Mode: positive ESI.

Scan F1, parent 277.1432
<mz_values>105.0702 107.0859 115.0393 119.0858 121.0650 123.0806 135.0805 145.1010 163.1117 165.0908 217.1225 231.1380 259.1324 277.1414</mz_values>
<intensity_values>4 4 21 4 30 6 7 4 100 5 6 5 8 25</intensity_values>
<label>"" "" "C5H7O3+" "" "C8H9O+" "C8H11O+" "C9H11O+" "" "C11H15O+" "C10H13O2+" "C14H17O2+ loss of C2H4O2" "C15H19O2+ loss of CH2O2" "C16H19O3+ loss of H2O" "C16H21O4+ (precursor)"</label>
Result: The ion is C16H21O4+. Eluted at 6.1 min.

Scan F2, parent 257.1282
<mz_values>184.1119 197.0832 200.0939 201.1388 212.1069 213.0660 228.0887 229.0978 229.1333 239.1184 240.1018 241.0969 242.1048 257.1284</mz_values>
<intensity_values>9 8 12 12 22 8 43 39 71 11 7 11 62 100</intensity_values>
<label>"C13H14N+ loss of C2H3NO2" "C13H11NO+•" "C12H12N2O+•" "C13H17N2+ loss of C2O2" "C14H14NO+ loss of CH3NO" "C12H9N2O2+ loss of C3H8" "" "C13H13N2O2+ loss of C2H4" "C14H17N2O+ loss of CO" "C15H15N2O+ loss of H2O" "C15H14NO2+ loss of NH3" "C14H13N2O2+ loss of CH4" "C14H14N2O2+•" "C15H17N2O2+ (precursor)"</label>
Result: The ion is C15H17N2O2+. Eluted at 6.3 min.

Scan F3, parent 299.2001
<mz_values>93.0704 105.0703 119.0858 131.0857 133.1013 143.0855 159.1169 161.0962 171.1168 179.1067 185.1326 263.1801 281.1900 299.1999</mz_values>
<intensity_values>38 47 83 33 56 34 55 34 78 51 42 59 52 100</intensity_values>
<label>"C7H9+" "C8H9+" "C9H11+" "C10H11+" "C10H13+" "C11H11+" "C12H15+" "C11H13O+" "C13H15+" "C11H15O2+" "C14H17+" "C20H23+ loss of 2 H2O" "C20H25O+ loss of H2O" "C20H27O2+ (precursor)"</label>
Result: The ion is C20H27O2+. Eluted at 6.8 min.

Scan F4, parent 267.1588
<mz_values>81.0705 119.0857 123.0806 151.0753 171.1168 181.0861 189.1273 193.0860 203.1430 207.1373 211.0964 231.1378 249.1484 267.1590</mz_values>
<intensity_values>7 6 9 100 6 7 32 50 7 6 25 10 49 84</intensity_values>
<label>"C6H9+" "C9H11+" "C8H11O+" "C9H11O2+" "C13H15+ loss of C2H8O4" "C10H13O3+ loss of C5H10O" "C13H17O+ loss of C2H6O3" "C11H13O3+ loss of C4H10O" "C14H19O+ loss of CH2O2 + H2O" "C13H19O2+ loss of C2H4O2" "C11H15O4+ loss of C4H8" "C15H19O2+ loss of 2 H2O" "C15H21O3+ loss of H2O" "C15H23O4+ (precursor)"</label>
Result: The ion is C15H23O4+. Eluted at 6.8 min.

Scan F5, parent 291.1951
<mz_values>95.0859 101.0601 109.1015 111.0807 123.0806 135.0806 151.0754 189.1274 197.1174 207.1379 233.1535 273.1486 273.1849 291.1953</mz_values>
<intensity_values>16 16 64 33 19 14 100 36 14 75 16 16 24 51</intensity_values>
<label>"C7H11+" "C5H9O2+" "C8H13+" "C7H11O+" "C8H11O+" "C9H11O+" "C9H11O2+" "C13H17O+" "C11H17O3+ loss of C7H10" "C13H19O2+ loss of C5H8O" "C15H21O2+ loss of C3H6O" "" "C18H25O2+ loss of H2O" "C18H27O3+ (precursor)"</label>
Result: The ion is C18H27O3+. Eluted at 6.4 min.

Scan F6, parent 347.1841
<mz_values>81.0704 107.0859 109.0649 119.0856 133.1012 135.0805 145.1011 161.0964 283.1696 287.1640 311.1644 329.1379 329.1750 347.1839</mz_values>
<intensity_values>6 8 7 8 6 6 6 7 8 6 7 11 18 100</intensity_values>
<label>"C6H9+" "C8H11+" "C7H9O+" "C9H11+" "C10H13+" "C9H11O+" "C11H13+" "C11H13O+" "C19H23O2+ loss of CH2O2 + H2O" "C18H23O3+ loss of C2H4O2" "C20H23O3+ loss of 2 H2O" "" "C20H25O4+ loss of H2O" "C20H27O5+ (precursor)"</label>
Result: The ion is C20H27O5+. Eluted at 6.4 min.

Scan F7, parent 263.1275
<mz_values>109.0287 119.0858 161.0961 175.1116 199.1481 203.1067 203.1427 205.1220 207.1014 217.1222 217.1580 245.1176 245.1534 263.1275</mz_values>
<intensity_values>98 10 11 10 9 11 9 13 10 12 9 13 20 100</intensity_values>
<label>"C6H5O2+" "C9H11+" "C11H13O+" "C12H15O+ loss of C3H4O3" "" "C13H15O2+ loss of C2H4O2" "" "C13H17O2+ loss of C2H2O2" "C12H15O3+ loss of C3H4O" "C14H17O2+ loss of CH2O2" "" "C15H17O3+ loss of H2O" "" "C15H19O4+ (precursor)"</label>
Result: The ion is C15H19O4+. Eluted at 6.7 min.

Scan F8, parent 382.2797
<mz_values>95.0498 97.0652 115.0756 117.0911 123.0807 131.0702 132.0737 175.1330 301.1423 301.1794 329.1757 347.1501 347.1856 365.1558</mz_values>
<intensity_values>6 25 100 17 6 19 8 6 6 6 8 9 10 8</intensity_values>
<label>"C6H7O+" "C6H9O+" "C6H11O2+" "C6H13O2+" "C8H11O+" "C6H11O3+" "" "C9H19O3+" "" "" "" "" "" ""</label>
Result: Likely formula C18H36O7 ([M+NH4]+, ion C18H40NO7+). Eluted at 6.4 min.

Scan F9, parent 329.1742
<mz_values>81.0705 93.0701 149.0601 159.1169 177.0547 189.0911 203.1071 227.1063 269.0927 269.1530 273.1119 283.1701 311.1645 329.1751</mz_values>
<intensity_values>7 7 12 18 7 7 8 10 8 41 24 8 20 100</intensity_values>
<label>"C6H9+" "C7H9+" "C9H9O2+" "C12H15+" "C10H9O3+" "C12H13O2+" "C13H15O2+" "C15H15O2+" "" "C18H21O2+ loss of C2H4O2" "C16H17O4+ loss of C4H8" "C19H23O2+ loss of CH2O2" "C20H23O3+ loss of H2O" "C20H25O4+ (precursor)"</label>
Result: The ion is C20H25O4+. Eluted at 6.7 min.

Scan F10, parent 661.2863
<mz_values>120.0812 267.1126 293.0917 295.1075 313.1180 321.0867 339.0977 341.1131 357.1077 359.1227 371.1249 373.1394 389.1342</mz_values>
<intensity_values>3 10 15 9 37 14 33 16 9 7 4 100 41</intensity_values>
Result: No confident match or formula. Eluted at 6.8 min.

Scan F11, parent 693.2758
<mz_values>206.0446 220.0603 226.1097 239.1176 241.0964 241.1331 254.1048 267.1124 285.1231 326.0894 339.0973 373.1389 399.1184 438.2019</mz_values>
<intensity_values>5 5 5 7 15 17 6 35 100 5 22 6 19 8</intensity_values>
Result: No annotation. Eluted at 6.6 min.

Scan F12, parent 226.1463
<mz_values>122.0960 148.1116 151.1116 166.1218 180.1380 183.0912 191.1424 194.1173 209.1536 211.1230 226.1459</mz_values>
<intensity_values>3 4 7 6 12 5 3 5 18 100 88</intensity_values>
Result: No confident match or formula. Eluted at 6.7 min.

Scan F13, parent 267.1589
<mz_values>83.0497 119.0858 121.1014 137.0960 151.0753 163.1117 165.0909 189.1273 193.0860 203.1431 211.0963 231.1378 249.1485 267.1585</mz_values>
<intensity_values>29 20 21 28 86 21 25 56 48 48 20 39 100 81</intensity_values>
<label>"" "C9H11+" "C9H13+" "C9H13O+" "C9H11O2+" "C11H15O+" "C10H13O2+" "C13H17O+ loss of C2H6O3" "C11H13O3+ loss of C4H10O" "C14H19O+ loss of CH2O2 + H2O" "" "C15H19O2+ loss of 2 H2O" "C15H21O3+ loss of H2O" "C15H23O4+ (precursor)"</label>
Result: Level 3: related to the [M+H]+ ion of parthenolide, C=C1C(=O)OC2C1CCC(C)=CCCC1(C)OC21, with +H2O (+18.0106 Da). Ion formula C15H23O4+. The link is tentative. Eluted at 6.4 min.

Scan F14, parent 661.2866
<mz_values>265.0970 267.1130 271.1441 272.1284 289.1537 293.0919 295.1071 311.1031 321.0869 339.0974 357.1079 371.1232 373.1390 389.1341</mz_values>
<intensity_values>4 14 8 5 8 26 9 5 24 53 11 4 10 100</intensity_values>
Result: No annotation. Eluted at 6.6 min.

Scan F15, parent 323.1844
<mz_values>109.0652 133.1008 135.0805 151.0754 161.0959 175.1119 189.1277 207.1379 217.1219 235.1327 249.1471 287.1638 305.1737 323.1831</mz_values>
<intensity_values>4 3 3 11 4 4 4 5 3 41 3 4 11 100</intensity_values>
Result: No confident match or formula. Eluted at 6.3 min.

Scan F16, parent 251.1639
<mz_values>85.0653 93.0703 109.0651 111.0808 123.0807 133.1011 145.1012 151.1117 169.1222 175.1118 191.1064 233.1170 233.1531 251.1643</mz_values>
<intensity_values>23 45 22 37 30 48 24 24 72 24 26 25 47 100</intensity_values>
<label>"C5H9O+" "C7H9+" "C7H9O+" "C7H11O+" "C8H11O+" "C10H13+" "C11H13+" "C10H15O+" "C10H17O2+ loss of C5H6O" "C12H15O+ loss of C3H8O2" "C12H15O2+ loss of C3H8O" "" "C15H21O2+ loss of H2O" "C15H23O3+ (precursor)"</label>
Result: The ion is C15H23O3+. Eluted at 6.4 min.

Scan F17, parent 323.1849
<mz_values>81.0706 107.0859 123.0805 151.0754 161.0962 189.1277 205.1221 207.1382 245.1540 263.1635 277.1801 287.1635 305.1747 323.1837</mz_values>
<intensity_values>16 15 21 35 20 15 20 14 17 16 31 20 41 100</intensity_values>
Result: Not annotated. Eluted at 6.9 min.

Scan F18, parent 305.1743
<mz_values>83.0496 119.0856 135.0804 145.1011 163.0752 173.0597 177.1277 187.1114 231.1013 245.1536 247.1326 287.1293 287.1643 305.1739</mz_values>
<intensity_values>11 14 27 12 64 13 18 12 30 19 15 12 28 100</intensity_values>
<label>"C5H7O+" "C9H11+" "C9H11O+" "C11H13+" "C10H11O2+" "C11H9O2+" "C12H17O+" "C13H15O+" "C14H15O3+ loss of C4H10O" "C16H21O2+ loss of C2H4O2" "C15H19O3+ loss of C3H6O" "" "C18H23O3+ loss of H2O" "C18H25O4+ (precursor)"</label>
Result: The ion is C18H25O4+. Eluted at 6.3 min.

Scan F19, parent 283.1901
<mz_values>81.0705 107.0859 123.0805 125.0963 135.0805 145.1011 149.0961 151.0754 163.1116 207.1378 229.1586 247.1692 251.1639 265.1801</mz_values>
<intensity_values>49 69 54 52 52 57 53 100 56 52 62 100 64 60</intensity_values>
<label>"C6H9+" "C8H11+" "C8H11O+" "C8H13O+" "C9H11O+" "C11H13+" "C10H13O+" "C9H11O2+" "C11H15O+" "C13H19O2+ loss of C3H8O2" "C16H21O+ loss of 3 H2O" "C16H23O2+ loss of 2 H2O" "C15H23O3+ loss of CH4O" "C16H25O3+ loss of H2O"</label>
Result: Likely formula C16H26O4 ([M+H]+, ion C16H27O4+). Eluted at 6.8 min.
Chance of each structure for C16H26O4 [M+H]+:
  CC1CCC2C(C)C(C)OC3OC4(C)CCC1C32OO4 0.19
  CC1CCC2(C)C(C)COC3OC4(C)CCC1C32OO4 0.04
  none of these 0.77

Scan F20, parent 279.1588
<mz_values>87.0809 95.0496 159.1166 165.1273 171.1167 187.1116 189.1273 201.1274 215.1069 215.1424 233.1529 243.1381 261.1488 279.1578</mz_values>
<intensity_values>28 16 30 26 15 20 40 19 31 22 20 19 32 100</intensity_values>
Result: Not annotated. Eluted at 6.6 min.

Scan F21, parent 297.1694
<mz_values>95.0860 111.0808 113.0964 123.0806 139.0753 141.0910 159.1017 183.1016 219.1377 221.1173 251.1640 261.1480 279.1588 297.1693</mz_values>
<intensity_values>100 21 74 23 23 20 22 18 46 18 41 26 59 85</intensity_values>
<label>"C7H11+" "C7H11O+" "C7H13O+" "C8H11O+" "C8H11O2+" "C8H13O2+" "C8H15O3+" "C10H15O3+" "C14H19O2+ loss of C2H6O3" "C13H17O3+ loss of C3H8O2" "C15H23O3+ loss of CH2O2" "C16H21O3+ loss of 2 H2O" "C16H23O4+ loss of H2O" "C16H25O5+ (precursor)"</label>
Result: The ion is C16H25O5+. Eluted at 6.3 min.

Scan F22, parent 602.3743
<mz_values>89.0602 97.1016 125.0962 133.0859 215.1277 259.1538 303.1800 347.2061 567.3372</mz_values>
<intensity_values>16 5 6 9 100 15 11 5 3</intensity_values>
<label>"C4H9O2+" "C7H13+" "C8H13O+" "C6H13O3+" "C11H19O4+" "C13H23O5+" "C15H27O6+" "" ""</label>
Result: Likely formula C27H52O13 ([M+NH4]+, ion C27H56NO13+). Eluted at 6.7 min.
Chance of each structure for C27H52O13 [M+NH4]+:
  O=C(O)CCCCCCCC(=O)OCCOCCOCCOCCOCCOCCOCCOCCOCCO (in silico) 0.15
  O=C(CCCCCCCC(=O)OCCOCCOCCOCCOCCO)OCCOCCOCCOCCO (in silico) 0.07
  none of these 0.78

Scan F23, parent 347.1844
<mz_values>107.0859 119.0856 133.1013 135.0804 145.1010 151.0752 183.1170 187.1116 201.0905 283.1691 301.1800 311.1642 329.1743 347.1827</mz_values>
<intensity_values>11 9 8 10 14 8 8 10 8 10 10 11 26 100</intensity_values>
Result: No confident match or formula. Eluted at 6.6 min.

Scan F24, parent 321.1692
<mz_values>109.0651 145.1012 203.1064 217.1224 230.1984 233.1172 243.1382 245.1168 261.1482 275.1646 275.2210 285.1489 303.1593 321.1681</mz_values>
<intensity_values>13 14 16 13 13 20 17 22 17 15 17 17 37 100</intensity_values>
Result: Not annotated. Eluted at 6.8 min.

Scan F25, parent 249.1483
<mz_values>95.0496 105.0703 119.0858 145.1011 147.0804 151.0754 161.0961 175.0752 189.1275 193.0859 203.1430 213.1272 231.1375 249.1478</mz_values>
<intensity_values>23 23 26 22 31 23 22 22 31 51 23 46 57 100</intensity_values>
<label>"C6H7O+" "C8H9+" "C9H11+" "C11H13+" "C10H11O+" "C9H11O2+ loss of C6H10O" "C11H13O+ loss of C4H8O2" "C11H11O2+ loss of C4H10O" "C13H17O+ loss of C2H4O2" "C11H13O3+ loss of C4H8" "C14H19O+ loss of CH2O2" "C15H17O+ loss of 2 H2O" "C15H19O2+ loss of H2O" "C15H21O3+ (precursor)"</label>
Result: Likely formula C15H20O3 ([M+H]+, ion C15H21O3+). Eluted at 6.5 min.

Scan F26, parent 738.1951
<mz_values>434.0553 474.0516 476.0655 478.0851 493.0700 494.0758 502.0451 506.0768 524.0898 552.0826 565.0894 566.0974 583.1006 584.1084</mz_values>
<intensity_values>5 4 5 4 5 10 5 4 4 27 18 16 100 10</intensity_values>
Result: Unknown. Eluted at 6.4 min.

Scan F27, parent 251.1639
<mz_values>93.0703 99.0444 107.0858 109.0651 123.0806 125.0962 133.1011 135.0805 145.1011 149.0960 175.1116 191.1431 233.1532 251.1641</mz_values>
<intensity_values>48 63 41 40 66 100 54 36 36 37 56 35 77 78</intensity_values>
<label>"C7H9+" "C5H7O2+" "C8H11+" "C7H9O+" "C8H11O+" "C8H13O+" "C10H13+" "C9H11O+" "C11H13+" "C10H13O+" "C12H15O+ loss of C3H8O2" "C13H19O+ loss of C2H4O2" "C15H21O2+ loss of H2O" "C15H23O3+ (precursor)"</label>
Result: Likely formula C15H22O3 ([M+H]+, ion C15H23O3+). Eluted at 6.7 min.

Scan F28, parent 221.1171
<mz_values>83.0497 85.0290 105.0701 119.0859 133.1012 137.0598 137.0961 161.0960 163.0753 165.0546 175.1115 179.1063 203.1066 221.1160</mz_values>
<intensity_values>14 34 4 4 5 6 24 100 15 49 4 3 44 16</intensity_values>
<label>"C5H7O+" "C4H5O2+" "" "" "C10H13+ loss of C3H4O3" "C8H9O2+ loss of C5H8O" "C9H13O+ loss of C4H4O2" "C11H13O+ loss of C2H4O2" "C10H11O2+ loss of C3H6O" "C9H9O3+ loss of C4H8" "C12H15O+ loss of CH2O2" "" "C13H15O2+ loss of H2O" "C13H17O3+ (precursor)"</label>
Result: The ion is C13H17O3+. Eluted at 6.5 min.

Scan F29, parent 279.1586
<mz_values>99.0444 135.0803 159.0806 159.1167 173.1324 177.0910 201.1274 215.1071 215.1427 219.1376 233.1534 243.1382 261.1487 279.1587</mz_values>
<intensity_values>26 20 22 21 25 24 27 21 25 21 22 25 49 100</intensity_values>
<label>"C5H7O2+" "C9H11O+" "C11H11O+" "C12H15+" "C13H17+" "C11H13O2+" "C14H17O+ loss of C2H6O3" "C14H15O2+ loss of C2H8O2" "C15H19O+ loss of CH2O2 + H2O" "C14H19O2+ loss of C2H4O2" "C15H21O2+ loss of CH2O2" "C16H19O2+ loss of 2 H2O" "C16H21O3+ loss of H2O" "C16H23O4+ (precursor)"</label>
Result: The ion is C16H23O4+. Eluted at 6.4 min.

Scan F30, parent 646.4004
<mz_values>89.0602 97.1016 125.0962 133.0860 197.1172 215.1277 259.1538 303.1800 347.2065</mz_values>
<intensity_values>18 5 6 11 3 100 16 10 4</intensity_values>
<label>"C4H9O2+" "C7H13+" "C8H13O+" "C6H13O3+" "" "C11H19O4+" "C13H23O5+" "C15H27O6+" "C17H31O7+"</label>
Result: Likely formula C29H56O14 ([M+NH4]+, ion C29H60NO14+). Eluted at 6.8 min.
Chance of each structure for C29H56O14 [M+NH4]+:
  O=C(O)CCCCCCCC(=O)OCCOCCOCCOCCOCCOCCOCCOCCOCCOCCO (in silico) 0.16
  none of these 0.84

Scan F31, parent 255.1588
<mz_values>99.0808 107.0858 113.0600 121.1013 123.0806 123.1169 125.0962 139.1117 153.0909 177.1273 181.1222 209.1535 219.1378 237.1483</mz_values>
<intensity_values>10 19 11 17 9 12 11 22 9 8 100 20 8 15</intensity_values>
<label>"C6H11O+" "C8H11+" "C6H9O2+" "C9H13+" "C8H11O+" "C9H15+" "C8H13O+" "C9H15O+" "C9H13O2+" "C12H17O+ loss of C2H6O3" "C11H17O2+ loss of C3H6O2" "C13H21O2+ loss of CH2O2" "C14H19O2+ loss of 2 H2O" "C14H21O3+ loss of H2O"</label>
Result: The ion is C14H23O4+. Eluted at 6.2 min.

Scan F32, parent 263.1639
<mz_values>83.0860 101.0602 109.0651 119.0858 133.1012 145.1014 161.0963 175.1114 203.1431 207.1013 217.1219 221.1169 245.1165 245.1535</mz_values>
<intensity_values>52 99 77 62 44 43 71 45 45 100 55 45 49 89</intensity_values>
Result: Not annotated. Eluted at 6.9 min.

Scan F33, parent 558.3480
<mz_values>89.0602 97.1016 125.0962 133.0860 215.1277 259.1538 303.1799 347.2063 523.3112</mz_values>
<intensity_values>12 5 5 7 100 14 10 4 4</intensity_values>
<label>"C4H9O2+" "C7H13+" "C8H13O+" "C6H13O3+" "C11H19O4+" "C13H23O5+" "C15H27O6+" "" "C25H47O11+ loss of H2O + NH3"</label>
Result: Likely formula C25H48O12 ([M+NH4]+, ion C25H52NO12+). Eluted at 6.7 min.
Chance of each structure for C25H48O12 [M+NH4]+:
  O=C(O)CCCCCCCC(=O)OCCOCCOCCOCCOCCOCCOCCOCCO (in silico) 0.13
  O=C(CCCCCCCC(=O)OCCOCCOCCOCCO)OCCOCCOCCOCCO (in silico) 0.09
  none of these 0.78

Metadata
Source given for the study: environmental samples
Instrument: Q Exactive
Study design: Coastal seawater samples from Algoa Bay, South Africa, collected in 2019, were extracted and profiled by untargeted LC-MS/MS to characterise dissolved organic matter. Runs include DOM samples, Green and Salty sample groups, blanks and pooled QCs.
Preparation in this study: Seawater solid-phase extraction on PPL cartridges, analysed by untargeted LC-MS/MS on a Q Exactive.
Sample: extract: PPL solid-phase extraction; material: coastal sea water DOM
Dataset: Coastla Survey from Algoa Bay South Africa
